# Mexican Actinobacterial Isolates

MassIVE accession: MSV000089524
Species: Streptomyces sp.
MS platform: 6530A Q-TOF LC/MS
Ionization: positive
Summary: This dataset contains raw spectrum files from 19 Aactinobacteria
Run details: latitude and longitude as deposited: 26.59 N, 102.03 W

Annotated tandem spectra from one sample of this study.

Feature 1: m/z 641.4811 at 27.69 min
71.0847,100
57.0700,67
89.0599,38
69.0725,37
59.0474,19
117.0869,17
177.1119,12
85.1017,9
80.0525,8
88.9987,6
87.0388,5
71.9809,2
Ion formula C33H69O11+; adduct and structure open.
Fragment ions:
- 177.1119 C8H17O4+
- 89.0599 C4H9O2+
- 85.1017 C6H13+
- 71.0847 C5H11+
- 59.0474 C3H7O+
- 57.0700 C4H9+

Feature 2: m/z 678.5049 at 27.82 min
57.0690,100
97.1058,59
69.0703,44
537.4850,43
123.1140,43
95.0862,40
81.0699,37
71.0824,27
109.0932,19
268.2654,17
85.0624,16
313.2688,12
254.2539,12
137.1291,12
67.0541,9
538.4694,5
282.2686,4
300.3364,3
Level 3: PE 31:0 | C36H72NO8P | [M+H]+. Only the total of carbons and double bonds is known.
Fragment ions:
- 537.4850 C34H65O4+
- 268.2654 C17H34NO+
- 95.0862 C7H11+
- 81.0699 C6H9+
- 69.0703 C5H9+
- 67.0541 C5H7+
- 57.0690 C4H9+

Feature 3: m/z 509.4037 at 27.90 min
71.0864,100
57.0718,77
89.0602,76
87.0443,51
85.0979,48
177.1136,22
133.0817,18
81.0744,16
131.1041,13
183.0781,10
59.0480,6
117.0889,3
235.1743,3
Ion formula C27H57O8+; adduct and structure open.
Fragment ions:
- 87.0443 C4H7O2+
- 71.0864 C5H11+
- 59.0480 C3H7O+

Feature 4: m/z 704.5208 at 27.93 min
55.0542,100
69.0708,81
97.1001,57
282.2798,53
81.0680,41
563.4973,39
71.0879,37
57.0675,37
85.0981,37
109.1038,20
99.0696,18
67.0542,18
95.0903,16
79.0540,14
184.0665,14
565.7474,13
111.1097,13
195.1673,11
PE 33:1, C38H74NO8P, [M+H]+; phosphatidylethanolamine by its class-specific fragments. Only the total of carbons and double bonds is known.
Fragment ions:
- 282.2798 C18H36NO+
- 97.1001 C7H13+
- 81.0680 C6H9+
- 79.0540 C6H7+
- 69.0708 C5H9+
- 67.0542 C5H7+
- 55.0542 C4H7+

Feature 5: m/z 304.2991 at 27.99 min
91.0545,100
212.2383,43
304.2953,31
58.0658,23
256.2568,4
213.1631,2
[M]+ of C21H38N: Benzododecinium, CCCCCCCCCCCC[N+](C)(C)Cc1ccccc1, or an isomer much like it. Class: Benzene and substituted derivatives.
Fragment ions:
- 212.2383 C14H30N+ loss of C7H8
- 91.0545 C7H7+
- 58.0658 C3H8N+
Candidates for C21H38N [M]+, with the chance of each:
- Benzododecinium, CCCCCCCCCCCC[N+](C)(C)Cc1ccccc1 (97%)
- something else (3%)

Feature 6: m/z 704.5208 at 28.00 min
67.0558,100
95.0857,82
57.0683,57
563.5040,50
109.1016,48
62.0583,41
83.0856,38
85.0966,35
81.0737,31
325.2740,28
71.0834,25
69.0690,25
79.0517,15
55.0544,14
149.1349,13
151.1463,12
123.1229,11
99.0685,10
phosphatidylethanolamine; PE 33:1; C38H74NO8P; [M+H]+.
Fragment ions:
- 563.5040 C36H67O4+
- 325.2740 C20H37O3+
- 151.1463 C11H19+
- 109.1016 C8H13+
- 95.0857 C7H11+
- 83.0856 C6H11+
- 69.0690 C5H9+
- 67.0558 C5H7+
- 62.0583 C2H8NO+
- 57.0683 C4H9+
- 55.0544 C4H7+

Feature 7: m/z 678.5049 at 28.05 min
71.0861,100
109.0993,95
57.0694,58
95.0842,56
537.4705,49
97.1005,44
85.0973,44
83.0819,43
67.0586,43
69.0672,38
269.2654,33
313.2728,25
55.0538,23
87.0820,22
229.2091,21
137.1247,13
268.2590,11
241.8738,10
C36H73NO8P+; most likely C36H72NO8P as [M+H]+. No structure assigned.
Fragment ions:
- 313.2728 C19H37O3+
- 109.0993 C8H13+
- 97.1005 C7H13+
- 95.0842 C7H11+
- 87.0820 C5H11O+
- 71.0861 C5H11+
- 57.0694 C4H9+
- 55.0538 C4H7+

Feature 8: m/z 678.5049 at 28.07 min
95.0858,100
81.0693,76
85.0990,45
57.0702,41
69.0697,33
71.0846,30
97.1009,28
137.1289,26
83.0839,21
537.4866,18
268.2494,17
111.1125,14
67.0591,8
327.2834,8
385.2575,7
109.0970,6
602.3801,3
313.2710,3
Ion formula C36H73NO8P+; adduct and structure open. Class: Glycerophospholipids.
Fragment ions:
- 537.4866 C34H65O4+
- 97.1009 C7H13+
- 95.0858 C7H11+
- 83.0839 C6H11+
- 81.0693 C6H9+
- 71.0846 C5H11+
- 69.0697 C5H9+
- 57.0702 C4H9+

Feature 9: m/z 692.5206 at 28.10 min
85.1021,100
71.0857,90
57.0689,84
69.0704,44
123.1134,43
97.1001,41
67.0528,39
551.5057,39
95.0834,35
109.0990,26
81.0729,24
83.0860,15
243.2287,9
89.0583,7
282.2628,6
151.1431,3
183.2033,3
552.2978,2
Lipid: PE 32:0 (C37H74NO8P, [M+H]+). Sum composition; the individual chains are not resolved.
Fragment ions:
- 551.5057 C35H67O4+
- 243.2287 C15H31O2+
- 97.1001 C7H13+
- 85.1021 C6H13+
- 83.0860 C6H11+
- 71.0857 C5H11+
- 69.0704 C5H9+
- 67.0528 C5H7+
- 57.0689 C4H9+

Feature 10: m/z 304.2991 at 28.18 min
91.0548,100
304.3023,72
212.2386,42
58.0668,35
[M]+ of C21H38N: Benzododecinium, CCCCCCCCCCCC[N+](C)(C)Cc1ccccc1, or an isomer much like it. Class: Benzene and substituted derivatives.
Fragment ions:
- 304.3023 C21H38N+ precursor
- 212.2386 C14H30N+ loss of C7H8
- 91.0548 C7H7+
- 58.0668 C3H8N+
Candidates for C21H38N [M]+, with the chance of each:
- Benzododecinium, CCCCCCCCCCCC[N+](C)(C)Cc1ccccc1 (97%)
- something else (3%)

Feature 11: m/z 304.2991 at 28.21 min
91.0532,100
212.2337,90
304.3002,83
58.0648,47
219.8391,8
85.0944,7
[M]+ of C21H38N: Benzododecinium, CCCCCCCCCCCC[N+](C)(C)Cc1ccccc1, or an isomer much like it.
Fragment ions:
- 304.3002 C21H38N+ precursor
- 91.0532 C7H7+
- 58.0648 C3H8N+
Candidates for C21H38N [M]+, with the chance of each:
- Benzododecinium, CCCCCCCCCCCC[N+](C)(C)Cc1ccccc1 (96%)
- something else (4%)

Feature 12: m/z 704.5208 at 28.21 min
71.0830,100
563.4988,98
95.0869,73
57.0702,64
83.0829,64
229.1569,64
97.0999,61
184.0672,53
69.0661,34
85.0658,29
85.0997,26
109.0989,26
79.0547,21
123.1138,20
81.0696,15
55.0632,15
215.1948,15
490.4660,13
Level 3: PE 33:1 | C38H74NO8P | [M+H]+.
Fragment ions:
- 563.4988 C36H67O4+
- 229.1569 C16H21O+
- 97.0999 C7H13+
- 95.0869 C7H11+
- 85.0997 C6H13+
- 85.0658 C5H9O+
- 81.0696 C6H9+
- 79.0547 C6H7+
- 57.0702 C4H9+

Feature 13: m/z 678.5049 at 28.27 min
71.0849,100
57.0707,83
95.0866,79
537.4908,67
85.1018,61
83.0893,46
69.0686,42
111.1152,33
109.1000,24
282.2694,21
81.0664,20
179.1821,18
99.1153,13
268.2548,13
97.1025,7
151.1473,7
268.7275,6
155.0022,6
PE 31:0, C36H72NO8P, [M+H]+; phosphatidylethanolamine by its class-specific fragments.
Fragment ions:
- 537.4908 C34H65O4+
- 151.1473 C11H19+
- 111.1152 C8H15+
- 109.1000 C8H13+
- 99.1153 C7H15+
- 97.1025 C7H13+
- 95.0866 C7H11+
- 85.1018 C6H13+
- 71.0849 C5H11+
- 69.0686 C5H9+
- 57.0707 C4H9+

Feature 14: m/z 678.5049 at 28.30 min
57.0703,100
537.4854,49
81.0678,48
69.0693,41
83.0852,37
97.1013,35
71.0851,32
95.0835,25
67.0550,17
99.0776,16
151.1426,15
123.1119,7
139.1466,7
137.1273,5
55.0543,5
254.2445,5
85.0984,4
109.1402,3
Fragments are those of a phosphatidylethanolamine. Mass fits PE 31:0, C36H72NO8P, as [M+H]+. Only the total of carbons and double bonds is known.
Fragment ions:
- 537.4854 C34H65O4+
- 254.2445 C16H32NO+
- 139.1466 C10H19+
- 97.1013 C7H13+
- 95.0835 C7H11+
- 83.0852 C6H11+
- 71.0851 C5H11+
- 69.0693 C5H9+
- 67.0550 C5H7+
- 57.0703 C4H9+
- 55.0543 C4H7+

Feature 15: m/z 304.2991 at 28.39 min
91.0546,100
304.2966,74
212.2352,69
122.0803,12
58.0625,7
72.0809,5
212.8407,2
[M]+ of C21H38N: Benzododecinium, CCCCCCCCCCCC[N+](C)(C)Cc1ccccc1, or an isomer much like it.
Fragment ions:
- 304.2966 C21H38N+ precursor
- 212.2352 C14H30N+ loss of C7H8
- 91.0546 C7H7+
- 72.0809 C4H10N+
Candidates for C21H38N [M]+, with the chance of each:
- Benzododecinium, CCCCCCCCCCCC[N+](C)(C)Cc1ccccc1 (95%)
- something else (5%)

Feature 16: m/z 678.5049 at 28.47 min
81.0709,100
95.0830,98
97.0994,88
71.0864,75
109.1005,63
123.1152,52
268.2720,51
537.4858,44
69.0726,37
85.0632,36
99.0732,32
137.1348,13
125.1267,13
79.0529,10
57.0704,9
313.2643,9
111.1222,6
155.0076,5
Level 3: PE 31:0 | C36H72NO8P | [M+H]+.
Fragment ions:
- 537.4858 C34H65O4+
- 123.1152 C9H15+
- 109.1005 C8H13+
- 97.0994 C7H13+
- 85.0632 C5H9O+
- 81.0709 C6H9+
- 79.0529 C6H7+
- 71.0864 C5H11+
- 57.0704 C4H9+

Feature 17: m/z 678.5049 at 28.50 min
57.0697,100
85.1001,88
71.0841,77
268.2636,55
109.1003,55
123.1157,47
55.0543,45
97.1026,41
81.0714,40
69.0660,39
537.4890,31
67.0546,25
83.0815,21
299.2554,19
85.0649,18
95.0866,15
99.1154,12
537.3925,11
[M+H]+ of PE 31:0, C36H72NO8P (rule-based lipid annotation).
Fragment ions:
- 537.4890 C34H65O4+
- 537.3925 C28H58O7P+
- 299.2554 C18H35O3+
- 268.2636 C17H34NO+
- 123.1157 C9H15+
- 109.1003 C8H13+
- 99.1154 C7H15+
- 97.1026 C7H13+
- 95.0866 C7H11+
- 85.1001 C6H13+
- 85.0649 C5H9O+
- 81.0714 C6H9+
- 71.0841 C5H11+
- 67.0546 C5H7+
- 57.0697 C4H9+
- 55.0543 C4H7+

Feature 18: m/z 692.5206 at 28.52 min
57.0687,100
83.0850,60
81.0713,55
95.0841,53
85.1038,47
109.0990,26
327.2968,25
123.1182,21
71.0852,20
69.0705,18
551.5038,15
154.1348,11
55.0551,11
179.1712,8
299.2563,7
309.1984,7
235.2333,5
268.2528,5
Ion formula C37H75NO8P+; adduct and structure open.
Fragment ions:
- 551.5038 C35H67O4+
- 299.2563 C18H35O3+
- 123.1182 C9H15+
- 95.0841 C7H11+
- 83.0850 C6H11+
- 81.0713 C6H9+
- 71.0852 C5H11+
- 69.0705 C5H9+
- 57.0687 C4H9+
- 55.0551 C4H7+

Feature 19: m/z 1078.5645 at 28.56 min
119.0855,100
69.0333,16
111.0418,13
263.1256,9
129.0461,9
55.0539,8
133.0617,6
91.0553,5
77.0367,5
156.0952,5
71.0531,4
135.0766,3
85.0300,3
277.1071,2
Unknown.

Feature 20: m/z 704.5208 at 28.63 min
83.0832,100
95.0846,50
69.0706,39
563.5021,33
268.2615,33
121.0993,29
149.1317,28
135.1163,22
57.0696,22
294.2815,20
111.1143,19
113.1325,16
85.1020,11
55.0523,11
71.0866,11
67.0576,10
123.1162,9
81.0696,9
PE 33:1, C38H74NO8P, [M+H]+; phosphatidylethanolamine by its class-specific fragments.
Fragment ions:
- 563.5021 C36H67O4+
- 294.2815 C19H36NO+
- 268.2615 C17H34NO+
- 149.1317 C11H17+
- 135.1163 C10H15+
- 123.1162 C9H15+
- 121.0993 C9H13+
- 113.1325 C8H17+
- 95.0846 C7H11+
- 85.1020 C6H13+
- 81.0696 C6H9+
- 71.0866 C5H11+
- 69.0706 C5H9+
- 57.0696 C4H9+
- 55.0523 C4H7+

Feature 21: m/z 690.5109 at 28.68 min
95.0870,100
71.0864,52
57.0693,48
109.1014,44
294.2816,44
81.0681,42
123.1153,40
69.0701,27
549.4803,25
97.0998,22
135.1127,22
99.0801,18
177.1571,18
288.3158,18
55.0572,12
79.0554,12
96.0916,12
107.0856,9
Lipid PE 32:1 (C37H72NO8P, [M+H]+); chains and positions are not fixed.
Fragment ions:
- 294.2816 C19H36NO+
- 123.1153 C9H15+
- 109.1014 C8H13+
- 107.0856 C8H11+
- 99.0801 C6H11O+
- 97.0998 C7H13+
- 95.0870 C7H11+
- 81.0681 C6H9+
- 79.0554 C6H7+
- 71.0864 C5H11+
- 69.0701 C5H9+
- 57.0693 C4H9+

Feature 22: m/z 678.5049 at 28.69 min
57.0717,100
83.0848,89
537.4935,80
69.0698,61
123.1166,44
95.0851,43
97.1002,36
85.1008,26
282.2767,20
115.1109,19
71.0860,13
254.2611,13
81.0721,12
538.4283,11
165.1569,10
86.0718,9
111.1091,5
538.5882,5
Lipid: PE 31:0 (C36H72NO8P, [M+H]+). Sum composition; the individual chains are not resolved.
Fragment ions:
- 282.2767 C18H36NO+
- 123.1166 C9H15+
- 115.1109 C7H15O+
- 97.1002 C7H13+
- 95.0851 C7H11+
- 85.1008 C6H13+
- 83.0848 C6H11+
- 71.0860 C5H11+
- 69.0698 C5H9+
- 57.0717 C4H9+

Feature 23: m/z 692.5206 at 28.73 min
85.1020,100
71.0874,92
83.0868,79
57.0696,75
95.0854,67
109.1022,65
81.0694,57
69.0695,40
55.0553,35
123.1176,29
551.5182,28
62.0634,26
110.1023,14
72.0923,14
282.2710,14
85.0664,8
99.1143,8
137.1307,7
Ion formula C37H75NO8P+; adduct and structure open.
Fragment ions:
- 137.1307 C10H17+
- 123.1176 C9H15+
- 109.1022 C8H13+
- 95.0854 C7H11+
- 85.1020 C6H13+
- 85.0664 C5H9O+
- 83.0868 C6H11+
- 81.0694 C6H9+
- 69.0695 C5H9+
- 57.0696 C4H9+
- 55.0553 C4H7+

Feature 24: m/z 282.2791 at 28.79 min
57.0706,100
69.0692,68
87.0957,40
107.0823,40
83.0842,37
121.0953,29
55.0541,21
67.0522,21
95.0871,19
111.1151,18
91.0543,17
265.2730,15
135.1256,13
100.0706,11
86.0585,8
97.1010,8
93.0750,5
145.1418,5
Ion formula C18H36NO+; adduct and structure open.
Fragment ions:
- 111.1151 C8H15+
- 97.1010 C7H13+
- 95.0871 C7H11+
- 91.0543 C7H7+
- 86.0585 C4H8NO+
- 83.0842 C6H11+
- 69.0692 C5H9+
- 57.0706 C4H9+
- 55.0541 C4H7+

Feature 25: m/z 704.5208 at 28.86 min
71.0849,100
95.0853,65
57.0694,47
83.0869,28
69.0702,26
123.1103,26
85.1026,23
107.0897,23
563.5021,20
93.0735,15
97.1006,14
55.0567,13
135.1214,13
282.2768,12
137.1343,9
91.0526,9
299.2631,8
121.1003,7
C38H75NO8P+; most likely C38H74NO8P as [M+H]+. No structure assigned. Class: Glycerophospholipids.
Fragment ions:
- 563.5021 C36H67O4+
- 282.2768 C18H36NO+
- 121.1003 C9H13+
- 97.1006 C7H13+
- 95.0853 C7H11+
- 91.0526 C7H7+
- 85.1026 C6H13+
- 83.0869 C6H11+
- 71.0849 C5H11+
- 69.0702 C5H9+
- 57.0694 C4H9+

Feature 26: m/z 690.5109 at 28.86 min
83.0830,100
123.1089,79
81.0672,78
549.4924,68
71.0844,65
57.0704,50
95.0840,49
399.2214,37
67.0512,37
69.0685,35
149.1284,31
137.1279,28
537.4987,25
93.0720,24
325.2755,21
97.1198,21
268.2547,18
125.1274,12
phosphatidylethanolamine; PE 32:1; C37H72NO8P; [M+H]+.
Fragment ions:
- 549.4924 C35H65O4+
- 95.0840 C7H11+
- 71.0844 C5H11+
- 69.0685 C5H9+
- 57.0704 C4H9+

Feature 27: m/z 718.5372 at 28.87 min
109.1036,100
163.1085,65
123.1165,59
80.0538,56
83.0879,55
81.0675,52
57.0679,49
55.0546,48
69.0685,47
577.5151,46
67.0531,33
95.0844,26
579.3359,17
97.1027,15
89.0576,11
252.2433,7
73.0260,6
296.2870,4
[M+H]+ of PE 34:1, C39H76NO8P (rule-based lipid annotation).
Fragment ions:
- 577.5151 C37H69O4+
- 123.1165 C9H15+
- 97.1027 C7H13+
- 95.0844 C7H11+
- 69.0685 C5H9+
- 67.0531 C5H7+
- 57.0679 C4H9+
- 55.0546 C4H7+

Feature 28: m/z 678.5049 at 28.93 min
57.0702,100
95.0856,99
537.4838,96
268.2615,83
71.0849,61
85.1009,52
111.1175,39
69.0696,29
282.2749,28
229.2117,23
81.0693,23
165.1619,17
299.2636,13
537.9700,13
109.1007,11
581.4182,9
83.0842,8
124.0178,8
Fragments are those of a phosphatidylethanolamine. Mass fits PE 31:0, C36H72NO8P, as [M+H]+. Sum composition; the individual chains are not resolved.
Fragment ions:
- 581.4182 C30H62O8P+ loss of C6H11N
- 537.4838 C34H65O4+
- 268.2615 C17H34NO+
- 165.1619 C12H21+
- 111.1175 C8H15+
- 109.1007 C8H13+
- 95.0856 C7H11+
- 85.1009 C6H13+
- 83.0842 C6H11+
- 81.0693 C6H9+
- 71.0849 C5H11+
- 69.0696 C5H9+
- 57.0702 C4H9+

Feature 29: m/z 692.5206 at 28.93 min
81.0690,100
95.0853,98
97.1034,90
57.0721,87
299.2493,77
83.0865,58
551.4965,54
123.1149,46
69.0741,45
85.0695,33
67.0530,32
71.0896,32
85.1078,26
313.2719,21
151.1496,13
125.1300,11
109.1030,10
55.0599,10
[M+H]+ of PE 32:0, C37H74NO8P (rule-based lipid annotation).
Fragment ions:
- 313.2719 C19H37O3+
- 151.1496 C11H19+
- 123.1149 C9H15+
- 95.0853 C7H11+
- 83.0865 C6H11+
- 81.0690 C6H9+
- 67.0530 C5H7+
